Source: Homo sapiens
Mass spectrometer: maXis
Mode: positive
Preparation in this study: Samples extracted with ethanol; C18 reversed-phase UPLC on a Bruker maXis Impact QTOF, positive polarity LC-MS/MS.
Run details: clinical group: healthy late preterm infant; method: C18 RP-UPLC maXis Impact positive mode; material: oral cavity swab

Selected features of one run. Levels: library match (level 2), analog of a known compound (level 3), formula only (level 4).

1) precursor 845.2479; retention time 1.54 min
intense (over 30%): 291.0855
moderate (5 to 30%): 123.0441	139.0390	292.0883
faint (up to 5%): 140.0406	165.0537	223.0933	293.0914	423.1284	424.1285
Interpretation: The ion is C40H45O20+. Likely class: Flavonoids. Confidence 0.94.
Possible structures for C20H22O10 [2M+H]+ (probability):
Oc1ccc(C2Oc3cc(OC4OCC(O)C(O)C4O)cc(O)c3CC2O)cc1O: 0.30
OCC1OC(Oc2cc(O)c3c(c2)OC(c2ccc(O)c(O)c2)C(O)C3)C(O)C1O: 0.08
other: 0.62
Fragment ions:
123.0441 C7H7O2+
139.0390 C7H7O3+
165.0537 C9H9O3+
291.0855 C15H15O6+
423.1284 C20H23O10+

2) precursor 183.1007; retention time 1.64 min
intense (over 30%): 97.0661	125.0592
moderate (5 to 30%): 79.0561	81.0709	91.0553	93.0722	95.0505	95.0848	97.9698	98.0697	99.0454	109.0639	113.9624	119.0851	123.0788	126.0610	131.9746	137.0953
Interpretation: Likely formula C10H14O3 ([M+H]+, ion C10H15O3+). Confidence 0.93.
Fragment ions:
81.0709 C6H9+
91.0553 C7H7+ loss of C3H8O3
95.0505 C6H7O+ loss of C4H8O2
95.0848 C7H11+ loss of C3H4O3
97.0661 C6H9O+ loss of C4H6O2
99.0454 C5H7O2+ loss of C5H8O
109.0639 C7H9O+ loss of C3H6O2
119.0851 C9H11+ loss of CH2O2 + H2O
125.0592 C7H9O2+ loss of C3H6O
137.0953 C9H13O+ loss of CH2O2

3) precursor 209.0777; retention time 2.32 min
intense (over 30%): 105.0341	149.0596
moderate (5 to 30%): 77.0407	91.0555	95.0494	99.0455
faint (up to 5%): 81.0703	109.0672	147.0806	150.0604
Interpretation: Likely formula C9H14O4 ([M+Na]+, ion C9H14NaO4+). This ion alone may not settle the call. Confidence 0.91.
Fragment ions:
91.0555 C7H7+
95.0494 C6H7O+
99.0455 C5H7O2+
105.0341 C7H5O+
149.0596 C9H9O2+ loss of H5NaO2

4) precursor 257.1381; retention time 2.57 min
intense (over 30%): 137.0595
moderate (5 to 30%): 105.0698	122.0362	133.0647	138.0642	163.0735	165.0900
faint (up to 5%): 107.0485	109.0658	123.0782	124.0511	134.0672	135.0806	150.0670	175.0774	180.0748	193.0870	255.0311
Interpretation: Likely formula C13H20O5 ([M+H]+, ion C13H21O5+). Confidence 0.98.
Possible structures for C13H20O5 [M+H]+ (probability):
2-[4-(3-Hydroxypropyl)-2-methoxyphenoxy]-1,3-propanediol, COc1cc(CCCO)ccc1OC(CO)CO: 0.50
other: 0.50
Fragment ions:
105.0698 C8H9+
133.0647 C9H9O+
137.0595 C8H9O2+
165.0900 C10H13O2+ loss of C3H8O3

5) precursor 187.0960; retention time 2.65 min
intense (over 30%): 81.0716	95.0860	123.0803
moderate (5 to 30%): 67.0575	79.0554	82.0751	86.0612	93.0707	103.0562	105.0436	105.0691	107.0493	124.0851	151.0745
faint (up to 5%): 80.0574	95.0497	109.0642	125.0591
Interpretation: Likely formula C9H14O4 ([M+H]+, ion C9H15O4+). Confidence 0.99.
Fragment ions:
79.0554 C6H7+
81.0716 C6H9+
93.0707 C7H9+ loss of C2H6O4
95.0497 C6H7O+ loss of C3H8O3
95.0860 C7H11+ loss of C2H4O4
105.0691 C8H9+ loss of CH6O4
107.0493 C7H7O+ loss of C2H8O3
109.0642 C7H9O+ loss of C2H6O3
123.0803 C8H11O+ loss of CH2O2 + H2O
125.0591 C7H9O2+ loss of C2H6O2
151.0745 C9H11O2+ loss of 2 H2O

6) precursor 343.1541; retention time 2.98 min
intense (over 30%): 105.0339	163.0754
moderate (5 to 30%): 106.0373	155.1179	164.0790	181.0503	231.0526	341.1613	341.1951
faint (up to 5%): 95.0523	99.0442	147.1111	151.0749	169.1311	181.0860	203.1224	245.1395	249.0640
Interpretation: The ion is C20H23O5+. Likely class: Benzene and substituted derivatives. Confidence 0.99.
Possible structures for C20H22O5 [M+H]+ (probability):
Di(propylene glycol) dibenzoate, CC(COCC(C)OC(=O)c1ccccc1)OC(=O)c1ccccc1: 0.30
2-(2-benzoyloxypropoxy)propyl benzoate, CC(COC(=O)c1ccccc1)OCC(C)OC(=O)c1ccccc1: 0.22
3-(3-benzoyloxypropoxy)propyl benzoate, O=C(OCCCOCCCOC(=O)c1ccccc1)c1ccccc1: 0.12
2-(1-benzoyloxypropan-2-yloxy)propyl benzoate, CC(COC(=O)c1ccccc1)OC(C)COC(=O)c1ccccc1: 0.06
other: 0.30
Fragment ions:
99.0442 C5H7O2+
105.0339 C7H5O+
151.0749 C9H11O2+
163.0754 C10H11O2+
181.0503 C9H9O4+
181.0860 C10H13O3+

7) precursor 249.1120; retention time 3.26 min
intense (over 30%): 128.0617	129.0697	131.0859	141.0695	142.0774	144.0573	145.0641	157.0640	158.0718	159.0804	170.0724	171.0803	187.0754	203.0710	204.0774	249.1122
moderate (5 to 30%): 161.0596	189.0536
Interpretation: The ion is C14H17O4+. Confidence 1.00.
Fragment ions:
129.0697 C10H9+
131.0859 C10H11+
141.0695 C11H9+
145.0641 C10H9O+
157.0640 C11H9O+ loss of C3H8O3
159.0804 C11H11O+ loss of C3H6O3
161.0596 C10H9O2+ loss of C4H8O2
171.0803 C12H11O+ loss of C2H6O3
187.0754 C12H11O2+ loss of C2H6O2
189.0536 C11H9O3+ loss of C3H8O
203.0710 C12H11O3+ loss of C2H6O
249.1122 C14H17O4+ (precursor)

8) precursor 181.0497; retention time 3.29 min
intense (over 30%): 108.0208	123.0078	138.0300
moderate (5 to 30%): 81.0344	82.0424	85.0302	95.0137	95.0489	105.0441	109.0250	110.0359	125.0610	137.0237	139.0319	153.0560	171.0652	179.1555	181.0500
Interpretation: The ion is C9H9O4+. Likely class: Benzene and substituted derivatives. Confidence 1.00.
Fragment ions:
81.0344 C5H5O+
95.0137 C5H3O2+ loss of C4H6O2
95.0489 C6H7O+ loss of C3H2O3
125.0610 C7H9O2+ loss of C2O2
137.0237 C7H5O3+ loss of C2H4O
153.0560 C8H9O3+ loss of CO
181.0500 C9H9O4+ (precursor)

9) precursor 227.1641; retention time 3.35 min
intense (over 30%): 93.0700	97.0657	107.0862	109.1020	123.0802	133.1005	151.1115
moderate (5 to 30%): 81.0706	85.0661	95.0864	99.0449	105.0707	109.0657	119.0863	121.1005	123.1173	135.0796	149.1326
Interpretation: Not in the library, but it fragments like ilicic acid (C=C(C(=O)O)C1CCC2(C)CCCC(C)(O)C2C1) offset by -26.0157 = -C2H2. So [M+H]+ of C13H22O3. The formula is firmer than the structure.
Fragment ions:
81.0706 C6H9+
85.0661 C5H9O+
93.0700 C7H9+
95.0864 C7H11+
97.0657 C6H9O+
105.0707 C8H9+
107.0862 C8H11+
109.0657 C7H9O+
109.1020 C8H13+
119.0863 C9H11+
121.1005 C9H13+
123.0802 C8H11O+
133.1005 C10H13+ loss of C3H10O3
149.1326 C11H17+ loss of C2H6O3
151.1115 C10H15O+ loss of C3H8O2

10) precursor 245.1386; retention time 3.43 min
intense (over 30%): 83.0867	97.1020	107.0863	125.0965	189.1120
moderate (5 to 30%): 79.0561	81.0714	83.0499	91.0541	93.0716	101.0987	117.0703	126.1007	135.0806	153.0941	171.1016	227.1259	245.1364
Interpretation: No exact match. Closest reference: Azelaic acid, O=C(O)CCCCCCCC(=O)O ([M+H]+ 189.1121), shifted by +56.0262 (+C3H4O). So [M+H]+ of C12H20O5. Treat the relationship as a lead only.
Fragment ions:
81.0714 C6H9+
83.0499 C5H7O+
83.0867 C6H11+
91.0541 C7H7+
93.0716 C7H9+
97.1020 C7H13+
107.0863 C8H11+
117.0703 C9H9+
125.0965 C8H13O+
135.0806 C9H11O+
171.1016 C9H15O3+ loss of C3H6O2
189.1120 C9H17O4+ loss of C3H4O
227.1259 C12H19O4+ loss of H2O
245.1364 C12H21O5+ (precursor)

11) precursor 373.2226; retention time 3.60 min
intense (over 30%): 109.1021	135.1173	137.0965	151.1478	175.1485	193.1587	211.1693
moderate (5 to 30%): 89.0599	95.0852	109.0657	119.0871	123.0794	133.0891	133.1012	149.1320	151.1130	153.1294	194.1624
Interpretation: Level 2: C19H32O7 | [M+H]+ | CC1=C(CCC(C)OC2OC(CO)C(O)C(O)C2O)C(C)(C)CC(=O)C1 Regioisomers cannot be ruled out by MS2.
Fragment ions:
95.0852 C7H11+
109.0657 C7H9O+
109.1021 C8H13+
119.0871 C9H11+
123.0794 C8H11O+
133.1012 C10H13+
135.1173 C10H15+
137.0965 C9H13O+
149.1320 C11H17+
151.1130 C10H15O+
151.1478 C11H19+
175.1485 C13H19+
193.1587 C13H21O+
211.1693 C13H23O2+

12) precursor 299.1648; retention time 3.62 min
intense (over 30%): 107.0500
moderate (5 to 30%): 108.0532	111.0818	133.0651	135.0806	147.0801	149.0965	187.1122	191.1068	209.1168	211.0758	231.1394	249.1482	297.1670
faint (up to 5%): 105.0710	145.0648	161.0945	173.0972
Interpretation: The ion is C19H23O3+. Confidence 1.00.
Fragment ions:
105.0710 C8H9+
107.0500 C7H7O+
111.0818 C7H11O+
133.0651 C9H9O+
135.0806 C9H11O+
145.0648 C10H9O+
147.0801 C10H11O+
149.0965 C10H13O+
173.0972 C12H13O+
187.1122 C13H15O+
191.1068 C12H15O2+
209.1168 C12H17O3+ loss of C7H6
211.0758 C14H11O2+ loss of C5H12O
231.1394 C15H19O2+ loss of C4H4O
249.1482 C15H21O3+ loss of C4H2

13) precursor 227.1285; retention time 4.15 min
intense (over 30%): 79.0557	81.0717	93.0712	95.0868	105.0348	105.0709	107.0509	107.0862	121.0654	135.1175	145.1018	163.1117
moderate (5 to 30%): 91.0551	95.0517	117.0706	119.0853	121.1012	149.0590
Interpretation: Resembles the [M+H]+ spectrum of Dihydroactinidiolide (CC1(C)CCCC2(C)OC(=O)C=C12, m/z 181.1223); the precursor differs by +CH2O2. So [M+H]+ of C12H18O4. The link is tentative.
Fragment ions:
79.0557 C6H7+
91.0551 C7H7+
93.0712 C7H9+
95.0868 C7H11+
105.0709 C8H9+
107.0509 C7H7O+
107.0862 C8H11+
117.0706 C9H9+
119.0853 C9H11+
121.0654 C8H9O+
121.1012 C9H13+
135.1175 C10H15+ loss of C2H4O4
145.1018 C11H13+ loss of CH6O4
149.0590 C9H9O2+ loss of C3H10O2
163.1117 C11H15O+ loss of CH2O2 + H2O

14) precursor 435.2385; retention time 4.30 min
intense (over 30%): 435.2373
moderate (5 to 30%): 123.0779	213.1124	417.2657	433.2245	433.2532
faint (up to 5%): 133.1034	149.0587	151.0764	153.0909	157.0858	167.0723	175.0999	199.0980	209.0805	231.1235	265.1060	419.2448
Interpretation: Unassigned.

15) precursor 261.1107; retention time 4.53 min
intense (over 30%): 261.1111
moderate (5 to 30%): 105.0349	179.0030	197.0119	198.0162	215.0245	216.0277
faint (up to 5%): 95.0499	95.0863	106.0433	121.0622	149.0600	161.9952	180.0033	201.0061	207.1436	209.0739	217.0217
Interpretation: Not annotated.

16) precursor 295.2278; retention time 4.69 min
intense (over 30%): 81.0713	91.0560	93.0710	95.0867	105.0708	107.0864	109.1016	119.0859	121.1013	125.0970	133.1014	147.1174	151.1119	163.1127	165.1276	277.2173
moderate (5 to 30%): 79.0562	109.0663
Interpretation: The ion is C18H31O3+. Confidence 1.00.
Fragment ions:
81.0713 C6H9+
91.0560 C7H7+
93.0710 C7H9+
95.0867 C7H11+
105.0708 C8H9+
107.0864 C8H11+
109.0663 C7H9O+
109.1016 C8H13+
119.0859 C9H11+
121.1013 C9H13+
125.0970 C8H13O+
133.1014 C10H13+
147.1174 C11H15+
151.1119 C10H15O+
163.1127 C11H15O+
165.1276 C11H17O+
277.2173 C18H29O2+ loss of H2O

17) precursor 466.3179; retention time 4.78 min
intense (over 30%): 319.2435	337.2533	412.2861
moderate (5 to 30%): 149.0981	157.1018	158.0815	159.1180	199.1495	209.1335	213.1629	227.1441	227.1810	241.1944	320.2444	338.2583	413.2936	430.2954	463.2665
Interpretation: C26H43NO6, [M+H]+: glycocholic acid or an isomer (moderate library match). CC(CCC(=O)NCC(=O)O)C1CCC2C3C(O)CC4CC(O)CCC4(C)C3CC(O)C12C. (Steroids and steroid derivatives).
Fragment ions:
157.1018 C12H13+
158.0815 C7H12NO3+
159.1180 C12H15+
199.1495 C15H19+
209.1335 C16H17+
213.1629 C16H21+
227.1441 C16H19O+
227.1810 C17H23+
241.1944 C18H25+
319.2435 C24H31+
337.2533 C24H33O+
412.2861 C26H38NO3+ loss of 3 H2O
430.2954 C26H40NO4+ loss of 2 H2O

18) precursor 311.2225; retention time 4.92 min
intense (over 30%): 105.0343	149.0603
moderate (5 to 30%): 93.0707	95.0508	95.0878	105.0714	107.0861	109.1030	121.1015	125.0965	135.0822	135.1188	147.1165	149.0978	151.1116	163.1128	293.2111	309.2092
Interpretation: Best ion formula, uncertain: C18H31O4+. Confidence 0.72.
Fragment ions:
93.0707 C7H9+
95.0508 C6H7O+
105.0343 C7H5O+
105.0714 C8H9+
107.0861 C8H11+
109.1030 C8H13+
121.1015 C9H13+
125.0965 C8H13O+
135.0822 C9H11O+
147.1165 C11H15+
149.0603 C9H9O2+
149.0978 C10H13O+
151.1116 C10H15O+
163.1128 C11H15O+
293.2111 C18H29O3+ loss of H2O

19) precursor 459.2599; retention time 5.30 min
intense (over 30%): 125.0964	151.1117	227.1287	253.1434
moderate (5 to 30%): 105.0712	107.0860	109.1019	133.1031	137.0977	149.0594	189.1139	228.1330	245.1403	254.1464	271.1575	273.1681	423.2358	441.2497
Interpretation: The ion is C23H39O9+. Confidence 0.96.
Fragment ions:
105.0712 C8H9+
107.0860 C8H11+
109.1019 C8H13+
125.0964 C8H13O+
133.1031 C10H13+
137.0977 C9H13O+
149.0594 C9H9O2+
151.1117 C10H15O+
189.1139 C9H17O4+
227.1287 C12H19O4+
245.1403 C12H21O5+
253.1434 C14H21O4+
273.1681 C14H25O5+
423.2358 C23H35O7+ loss of 2 H2O
441.2497 C23H37O8+ loss of H2O

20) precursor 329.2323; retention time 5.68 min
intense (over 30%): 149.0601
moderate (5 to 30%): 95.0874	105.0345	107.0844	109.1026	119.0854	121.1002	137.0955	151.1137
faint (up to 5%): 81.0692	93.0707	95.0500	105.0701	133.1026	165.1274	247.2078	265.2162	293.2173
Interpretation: The ion is C18H33O5+. This ion alone may not settle the call. Confidence 0.96.
Fragment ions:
105.0345 C7H5O+
107.0844 C8H11+
109.1026 C8H13+
119.0854 C9H11+
121.1002 C9H13+
133.1026 C10H13+
137.0955 C9H13O+
149.0601 C9H9O2+
151.1137 C10H15O+

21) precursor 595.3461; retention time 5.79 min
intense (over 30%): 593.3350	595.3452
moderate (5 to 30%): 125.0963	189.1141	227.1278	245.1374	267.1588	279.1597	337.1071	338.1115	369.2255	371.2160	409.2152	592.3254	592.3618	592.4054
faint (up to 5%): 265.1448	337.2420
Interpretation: Unassigned.

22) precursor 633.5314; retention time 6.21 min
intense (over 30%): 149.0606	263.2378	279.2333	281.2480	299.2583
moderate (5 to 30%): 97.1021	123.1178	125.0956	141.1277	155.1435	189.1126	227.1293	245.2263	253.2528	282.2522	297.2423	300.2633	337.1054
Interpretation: The ion is C36H73O8+. Likely class: Fatty Acyls. Confidence 0.99.
Fragment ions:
97.1021 C7H13+
123.1178 C9H15+
125.0956 C8H13O+
141.1277 C9H17O+
149.0606 C9H9O2+
155.1435 C10H19O+
189.1126 C9H17O4+
227.1293 C12H19O4+
245.2263 C18H29+
253.2528 C17H33O+
263.2378 C18H31O+
279.2333 C18H31O2+
281.2480 C18H33O2+
297.2423 C18H33O3+
299.2583 C18H35O3+

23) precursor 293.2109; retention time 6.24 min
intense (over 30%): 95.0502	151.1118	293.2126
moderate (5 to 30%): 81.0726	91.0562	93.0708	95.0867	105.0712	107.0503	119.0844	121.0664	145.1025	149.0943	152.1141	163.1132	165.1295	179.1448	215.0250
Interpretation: The ion is C18H29O3+. Confidence 1.00.
Fragment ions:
93.0708 C7H9+
95.0502 C6H7O+
95.0867 C7H11+
105.0712 C8H9+
107.0503 C7H7O+
119.0844 C9H11+
121.0664 C8H9O+
145.1025 C11H13+
151.1118 C10H15O+
163.1132 C11H15O+
179.1448 C12H19O+
293.2126 C18H29O3+ (precursor)

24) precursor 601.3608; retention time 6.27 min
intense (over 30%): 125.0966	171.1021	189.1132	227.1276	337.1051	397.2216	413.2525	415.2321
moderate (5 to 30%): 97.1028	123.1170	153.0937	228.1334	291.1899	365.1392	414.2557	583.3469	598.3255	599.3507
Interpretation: Ion C30H46FN8O4+; neutral C30H45FN8O4, RDBE 12; structure open.
Fragment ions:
97.1028 C7H13+
123.1170 C9H15+
125.0966 C8H13O+
153.0937 C6H14FO3+
171.1021 C9H15O3+
337.1051 C13H14FN6O4+
365.1392 C15H18FN6O4+
583.3469 C30H44FN8O3+ loss of H2O

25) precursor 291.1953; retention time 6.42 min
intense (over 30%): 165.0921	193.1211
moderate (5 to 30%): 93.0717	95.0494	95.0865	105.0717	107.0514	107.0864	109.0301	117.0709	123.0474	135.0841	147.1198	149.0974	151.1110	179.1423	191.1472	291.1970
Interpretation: The ion is C18H27O3+. Confidence 1.00.
Fragment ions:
93.0717 C7H9+
95.0494 C6H7O+
95.0865 C7H11+
107.0864 C8H11+
109.0301 C6H5O2+
117.0709 C9H9+
149.0974 C10H13O+
151.1110 C10H15O+
165.0921 C10H13O2+
179.1423 C12H19O+
193.1211 C12H17O2+ loss of C6H10O
291.1970 C18H27O3+ (precursor)

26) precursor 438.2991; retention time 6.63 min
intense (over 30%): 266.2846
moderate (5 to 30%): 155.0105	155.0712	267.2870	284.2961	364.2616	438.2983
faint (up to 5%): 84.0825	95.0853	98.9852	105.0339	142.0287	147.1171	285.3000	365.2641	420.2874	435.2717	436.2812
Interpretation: [M+H]+ of C21H44NO6P. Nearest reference: LPE O-16:1; the fit is partial. Compound class: ether lysophosphatidylethanolamine.
Fragment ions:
84.0825 C5H10N+
95.0853 C7H11+
98.9852 H4O4P+
155.0105 C3H8O5P+
266.2846 C18H36N+
284.2961 C18H38NO+
364.2616 C18H39NO4P+ loss of C3H6O2
438.2983 C21H45NO6P+ (precursor)

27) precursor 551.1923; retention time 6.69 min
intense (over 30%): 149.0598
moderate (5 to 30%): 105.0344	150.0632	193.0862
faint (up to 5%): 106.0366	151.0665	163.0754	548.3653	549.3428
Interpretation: The ion is C30H31O10+. Likely class: Benzene and substituted derivatives. Confidence 0.99.
Fragment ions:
105.0344 C7H5O+
149.0598 C9H9O2+
193.0862 C11H13O3+

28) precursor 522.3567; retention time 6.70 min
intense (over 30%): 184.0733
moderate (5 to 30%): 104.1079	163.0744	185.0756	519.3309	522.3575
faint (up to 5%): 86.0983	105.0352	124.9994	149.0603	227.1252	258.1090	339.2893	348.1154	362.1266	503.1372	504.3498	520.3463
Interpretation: lysophosphatidylcholine; LPC 18:1; C26H52NO7P; [M+H]+. Double-bond position and branching are not determined.
Fragment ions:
104.1079 C5H14NO+
124.9994 C2H6O4P+
163.0744 C10H11O2+
184.0733 C5H15NO4P+
339.2893 C21H39O3+
504.3498 C26H51NO6P+ loss of H2O
522.3575 C26H53NO7P+ (precursor)
